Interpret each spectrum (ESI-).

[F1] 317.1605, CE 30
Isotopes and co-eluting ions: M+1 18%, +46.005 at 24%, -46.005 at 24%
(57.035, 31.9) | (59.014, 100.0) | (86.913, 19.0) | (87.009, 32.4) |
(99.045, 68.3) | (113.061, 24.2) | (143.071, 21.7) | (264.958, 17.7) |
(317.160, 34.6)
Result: The ion is C15H25O7-. Eluted at 12.1 min.
Peak formulas, by exact mass: 317.160: C15H25O7- (precursor); 143.071: C7H11O3-; 113.061: C6H9O2-; 99.045: C5H7O2-; 87.009: C3H3O3-; 59.014: C2H3O2-; 57.035: C3H5O-

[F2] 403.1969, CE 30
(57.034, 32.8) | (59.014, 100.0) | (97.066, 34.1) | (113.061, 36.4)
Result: The ion is C19H31O9-. Eluted at 12.1 min.
Peak formulas, by exact mass: 113.061: C6H9O2-; 97.066: C6H9O-; 59.014: C2H3O2-; 57.034: C3H5O-

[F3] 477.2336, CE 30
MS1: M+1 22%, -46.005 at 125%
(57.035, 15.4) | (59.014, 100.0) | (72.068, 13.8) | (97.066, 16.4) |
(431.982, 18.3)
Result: The ion is C22H37O11-. Eluted at 12.1 min.
Peak formulas, by exact mass: 97.066: C6H9O-; 59.014: C2H3O2-; 57.035: C3H5O-

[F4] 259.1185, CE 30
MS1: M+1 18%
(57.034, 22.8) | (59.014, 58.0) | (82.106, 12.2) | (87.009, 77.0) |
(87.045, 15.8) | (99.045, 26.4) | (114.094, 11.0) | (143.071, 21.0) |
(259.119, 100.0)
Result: The ion is C12H19O6-. Eluted at 12.1 min.
Peak formulas, by exact mass: 259.119: C12H19O6- (precursor); 143.071: C7H11O3-; 99.045: C5H7O2-; 87.045: C4H7O2-; 87.009: C3H3O3-; 59.014: C2H3O2-; 57.034: C3H5O-

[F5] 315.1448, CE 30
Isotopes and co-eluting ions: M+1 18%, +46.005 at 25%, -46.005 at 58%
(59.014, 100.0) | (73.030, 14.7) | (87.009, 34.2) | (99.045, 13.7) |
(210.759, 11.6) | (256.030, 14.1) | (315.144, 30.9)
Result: Best ion formula, uncertain: C15H23O7-. Eluted at 12.1 min.
Peak formulas, by exact mass: 315.144: C15H23O7- (precursor); 99.045: C5H7O2-; 87.009: C3H3O3-; 73.030: C3H5O2-; 59.014: C2H3O2-

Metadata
Organism: Caenorhabditis elegans
Mass spectrometer: Thermo Orbitrap ID-X Tribrid
Preparation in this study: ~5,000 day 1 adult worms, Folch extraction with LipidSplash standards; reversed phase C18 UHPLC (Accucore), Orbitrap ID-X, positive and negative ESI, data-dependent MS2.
Method: negative mode lipidomics, C18
Material: whole worms (day 1 adults)
Medium: NGM plates with OP50, 51 mM NaCl
Genotype: wild type
Time: day 1 adult
Dataset: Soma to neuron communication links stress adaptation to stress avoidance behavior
